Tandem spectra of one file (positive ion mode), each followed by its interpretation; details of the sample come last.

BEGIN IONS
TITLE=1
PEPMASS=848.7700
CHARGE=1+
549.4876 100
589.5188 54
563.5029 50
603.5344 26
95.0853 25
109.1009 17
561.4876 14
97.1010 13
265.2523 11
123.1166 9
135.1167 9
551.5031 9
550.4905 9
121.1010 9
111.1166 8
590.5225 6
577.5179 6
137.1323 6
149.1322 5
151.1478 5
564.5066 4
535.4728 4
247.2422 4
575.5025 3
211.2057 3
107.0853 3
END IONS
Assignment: Assigned ions: 603.5344 C39H71O4+, 589.5188 C38H69O4+, 563.5029 C36H67O4+, 549.4876 C35H65O4+. Lipid: TG 50:2 (C53H98O6, [M+NH4]+). Only the total of carbons and double bonds is known. Eluted at 1255 s. Energy setting: 30.

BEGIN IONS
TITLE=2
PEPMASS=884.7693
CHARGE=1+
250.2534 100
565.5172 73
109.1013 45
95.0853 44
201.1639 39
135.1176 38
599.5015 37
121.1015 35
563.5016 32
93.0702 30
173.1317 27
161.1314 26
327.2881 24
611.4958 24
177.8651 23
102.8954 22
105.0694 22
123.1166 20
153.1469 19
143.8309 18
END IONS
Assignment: Peaks explained: 565.5172 C36H69O4+, 250.2534 C17H32N+, 201.1639 C15H21+, 135.1176 C10H15+, 109.1013 C8H13+, 95.0853 C7H11+. The ion is C56H102NO6+. Confidence 0.99. Eluted at 1255 s. Energy setting: 30.

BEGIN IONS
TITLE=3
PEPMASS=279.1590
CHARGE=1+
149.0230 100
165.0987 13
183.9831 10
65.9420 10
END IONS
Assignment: The ion is C16H23O4+. Confidence 0.91. Eluted at 1255 s. Energy setting: 30.
Chance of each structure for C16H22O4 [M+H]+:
Dibutyl phthalate, CCCCOC(=O)c1ccccc1C(=O)OCCCC: 0.26
Diisobutyl phthalate, CC(C)COC(=O)c1ccccc1C(=O)OCC(C)C: 0.05
Octyl hydrogen phthalate, CCCCCCCCOC(=O)c1ccccc1C(=O)O: 0.04
something else: 0.65

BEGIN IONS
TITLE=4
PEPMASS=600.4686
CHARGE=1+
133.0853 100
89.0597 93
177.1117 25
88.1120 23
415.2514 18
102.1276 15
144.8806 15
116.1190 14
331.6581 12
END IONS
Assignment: Fragments: 177.1117 C8H17O4+, 133.0853 C6H13O3+, 89.0597 C4H9O2+. The ion is C30H66NO10+. Confidence 1.00. Eluted at 1256 s. Energy setting: 30.

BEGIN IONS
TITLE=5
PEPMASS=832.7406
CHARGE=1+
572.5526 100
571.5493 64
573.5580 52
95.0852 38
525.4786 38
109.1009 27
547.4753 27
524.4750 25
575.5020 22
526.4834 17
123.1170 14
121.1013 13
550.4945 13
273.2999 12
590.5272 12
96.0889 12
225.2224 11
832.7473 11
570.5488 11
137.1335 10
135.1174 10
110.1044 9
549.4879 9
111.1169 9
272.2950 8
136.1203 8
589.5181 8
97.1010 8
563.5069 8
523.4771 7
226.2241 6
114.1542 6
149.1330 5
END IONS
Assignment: Assigned ions: 573.5580 C39H73O2+, 95.0852 C7H11+. Tentative composition C52H98NO6+. Eluted at 1256 s. Energy setting: 30.

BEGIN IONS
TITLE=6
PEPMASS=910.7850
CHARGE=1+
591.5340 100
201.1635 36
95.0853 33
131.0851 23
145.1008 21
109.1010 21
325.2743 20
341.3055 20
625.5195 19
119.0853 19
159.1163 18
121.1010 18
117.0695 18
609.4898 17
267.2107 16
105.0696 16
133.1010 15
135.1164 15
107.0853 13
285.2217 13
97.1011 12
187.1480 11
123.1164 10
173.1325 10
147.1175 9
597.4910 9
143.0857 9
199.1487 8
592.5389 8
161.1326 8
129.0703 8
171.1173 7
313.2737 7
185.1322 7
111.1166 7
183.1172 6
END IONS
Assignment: Fragment formulas: 591.5340 C38H71O4+, 201.1635 C15H21+. C58H104NO6+; most likely C58H100O6 as [M+NH4]+. No structure assigned. Confidence 1.00. Eluted at 1256 s. Energy setting: 30.

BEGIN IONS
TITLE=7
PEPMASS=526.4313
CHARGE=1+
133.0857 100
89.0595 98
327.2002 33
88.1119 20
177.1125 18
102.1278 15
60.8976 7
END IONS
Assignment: C27H60NO8+; most likely C27H56O8 as [M+NH4]+. No structure assigned. Confidence 0.97. Eluted at 1256 s. Energy setting: 30.
Chance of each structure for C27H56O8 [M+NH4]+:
CCCCCCCCCCCCCOCCOCCOCCOCCOCCOCCOCCO: 0.19
CCCCCCCCCCCC(C)OCCOCCOCCOCCOCCOCCOCCO (in silico): 0.10
something else: 0.71

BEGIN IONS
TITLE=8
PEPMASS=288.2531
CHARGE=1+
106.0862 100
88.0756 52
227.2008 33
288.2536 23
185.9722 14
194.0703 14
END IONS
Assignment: Fragments: 227.2008 C14H27O2+, 106.0862 C4H12NO2+, 88.0756 C4H10NO+. Lauryl diethanolamide, CCCCCCCCCCCC(=O)N(CCO)CCO or a close isomer (C16H33NO3, [M+H]+). Confidence 0.98. Eluted at 1257 s. Energy setting: 30.
Chance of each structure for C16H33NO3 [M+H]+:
Lauryl diethanolamide, CCCCCCCCCCCC(=O)N(CCO)CCO: 0.16
something else: 0.84

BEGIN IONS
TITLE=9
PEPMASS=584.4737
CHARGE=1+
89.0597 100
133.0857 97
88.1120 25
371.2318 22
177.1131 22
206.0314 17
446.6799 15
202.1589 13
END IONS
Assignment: Main product ions: 202.1589 C14H20N+, 133.0857 C6H13O3+, 89.0597 C4H9O2+. The ion is C30H66NO9+. Confidence 0.97. Eluted at 1257 s. Energy setting: 30.

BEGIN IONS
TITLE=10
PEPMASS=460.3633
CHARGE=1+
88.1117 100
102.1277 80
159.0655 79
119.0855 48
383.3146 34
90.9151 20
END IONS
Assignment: Fragments: 383.3146 C23H43O4+, 159.0655 C7H11O4+, 119.0855 C9H11+. The ion is C25H50NO6+. Confidence 0.96. Eluted at 1257 s. Energy setting: 30.

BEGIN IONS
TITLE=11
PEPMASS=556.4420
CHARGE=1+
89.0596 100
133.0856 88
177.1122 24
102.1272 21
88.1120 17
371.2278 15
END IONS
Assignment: Fragment formulas: 371.2278 C16H35O9+, 177.1122 C8H17O4+, 133.0856 C6H13O3+, 89.0596 C4H9O2+. The ion is C28H62NO9+. Confidence 1.00. Eluted at 1257 s. Energy setting: 30.

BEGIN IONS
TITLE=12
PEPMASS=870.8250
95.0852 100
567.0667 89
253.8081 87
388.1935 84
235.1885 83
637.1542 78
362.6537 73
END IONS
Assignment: No confident match or formula. Eluted at 1259 s. Energy setting: 30.

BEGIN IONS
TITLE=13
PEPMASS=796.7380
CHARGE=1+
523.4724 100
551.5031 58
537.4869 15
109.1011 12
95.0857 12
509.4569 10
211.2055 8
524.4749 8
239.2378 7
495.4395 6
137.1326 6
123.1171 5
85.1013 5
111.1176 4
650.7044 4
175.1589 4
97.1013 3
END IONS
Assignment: Main product ions: 551.5031 C35H67O4+, 537.4869 C34H65O4+, 523.4724 C33H63O4+, 509.4569 C32H61O4+, 109.1011 C8H13+, 95.0857 C7H11+. triacylglycerol; TG 46:0; C49H94O6; [M+NH4]+. Only the total of carbons and double bonds is known. Eluted at 1259 s. Energy setting: 30.

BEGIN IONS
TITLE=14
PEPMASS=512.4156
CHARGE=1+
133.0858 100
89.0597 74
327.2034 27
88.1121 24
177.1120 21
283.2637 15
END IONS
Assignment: The ion is C26H58NO8+. Confidence 0.99. Eluted at 1260 s. Energy setting: 30.

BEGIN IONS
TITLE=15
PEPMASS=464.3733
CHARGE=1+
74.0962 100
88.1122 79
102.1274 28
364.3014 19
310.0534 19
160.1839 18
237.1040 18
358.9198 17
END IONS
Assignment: Fragments: 102.1274 C6H16N+, 88.1122 C5H14N+, 74.0962 C4H12N+. The ion is C28H50NO4+. Confidence 0.98. Eluted at 1260 s. Energy setting: 30.

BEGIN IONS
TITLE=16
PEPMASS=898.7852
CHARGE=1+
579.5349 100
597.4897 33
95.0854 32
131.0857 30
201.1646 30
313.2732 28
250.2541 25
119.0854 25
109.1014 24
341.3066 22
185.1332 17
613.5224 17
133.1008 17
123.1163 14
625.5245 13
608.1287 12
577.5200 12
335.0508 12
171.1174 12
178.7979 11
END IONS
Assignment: Fragments: 579.5349 C37H71O4+, 313.2732 C19H37O3+, 131.0857 C10H11+, 119.0854 C9H11+, 109.1014 C8H13+, 95.0854 C7H11+. The ion is C57H104NO6+. Confidence 0.99. Eluted at 1261 s. Energy setting: 30.

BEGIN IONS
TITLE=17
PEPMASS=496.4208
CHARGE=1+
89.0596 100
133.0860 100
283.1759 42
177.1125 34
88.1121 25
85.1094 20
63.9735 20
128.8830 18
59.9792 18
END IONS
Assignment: The ion is C26H58NO7+. Confidence 0.92. Eluted at 1261 s. Energy setting: 30.

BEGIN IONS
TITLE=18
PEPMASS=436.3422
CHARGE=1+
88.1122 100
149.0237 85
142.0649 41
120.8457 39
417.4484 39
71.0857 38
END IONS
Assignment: Fragment formulas: 149.0237 C8H5O3+, 71.0857 C5H11+. The ion is C26H46NO4+. Confidence 0.99. Eluted at 1262 s. Energy setting: 30.

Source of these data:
Sample origin: Caenorhabditis elegans
Mass spectrometer: Thermo Orbitrap ID-X Tribrid
Time: day 1 adult
Medium: NGM plates with OP50, 51 mM NaCl
Genotype: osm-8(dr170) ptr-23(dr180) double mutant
Method: positive mode lipidomics, C18
Material: whole worms (day 1 adults)
Sample: sample source: C.Elegans tissue
Title: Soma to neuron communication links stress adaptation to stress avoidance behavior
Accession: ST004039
